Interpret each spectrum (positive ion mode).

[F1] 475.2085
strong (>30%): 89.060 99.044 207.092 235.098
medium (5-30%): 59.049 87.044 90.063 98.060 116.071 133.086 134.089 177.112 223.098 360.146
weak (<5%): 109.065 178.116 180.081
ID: Fragments: 235.098 C14H11N4+, 207.092 C14H11N2+. Likely formula C25H26N6O4 ([M+H]+, ion C25H27N6O4+). Retention 859 s.

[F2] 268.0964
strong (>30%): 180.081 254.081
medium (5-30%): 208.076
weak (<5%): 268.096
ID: Assigned ions: 254.081 C15H12NO3+, 208.076 C14H10NO+, 180.081 C13H10N+. Likely formula C16H13NO3 ([M+H]+, ion C16H14NO3+). Retention 839 s.
Structure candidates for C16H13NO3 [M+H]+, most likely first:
- COC(=O)N1c2ccccc2C2OC2c2ccccc21 (in silico) (0.11)
- none of these (0.89)

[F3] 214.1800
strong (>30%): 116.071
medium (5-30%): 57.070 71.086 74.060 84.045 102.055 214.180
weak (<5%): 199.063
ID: Main product ions: 116.071 C5H10NO2+, 102.055 C4H8NO2+, 84.045 C4H6NO+. Ion formula C12H24NO2+; adduct and structure open. Retention 835 s.

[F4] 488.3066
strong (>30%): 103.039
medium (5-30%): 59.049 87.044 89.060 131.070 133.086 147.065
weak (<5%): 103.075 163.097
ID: Main product ions: 133.086 C6H13O3+, 103.039 C4H7O3+, 89.060 C4H9O2+. Likely formula C21H42O11 ([M+NH4]+, ion C21H46NO11+). Class: Carboxylic acids and derivatives. Retention 863 s.
Structure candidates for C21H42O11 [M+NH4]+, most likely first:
- CC(C)(C)OC(=O)COCCOCCOCCOCCOCCOCCOCCOCO (in silico) (0.15)
- CCOC(=O)COCCOCCOCCOCCOCCOCCOCCOCCOC (0.04)
- none of these (0.81)

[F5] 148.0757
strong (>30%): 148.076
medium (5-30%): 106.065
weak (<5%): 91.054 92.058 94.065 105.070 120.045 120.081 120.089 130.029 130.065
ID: Likely formula C9H9NO ([M+H]+, ion C9H10NO+). Retention 843 s.
Structure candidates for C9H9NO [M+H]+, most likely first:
- O=C1CCc2ccccc2N1 (0.49)
- none of these (0.51)

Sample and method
Acquired on: Q Exactive HF
Extract: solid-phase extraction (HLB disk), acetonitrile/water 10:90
Method: LC-HRMS Q Exactive HF, positive mode
Material: river surface water
Setting: river, Luxembourg monitoring
Dataset: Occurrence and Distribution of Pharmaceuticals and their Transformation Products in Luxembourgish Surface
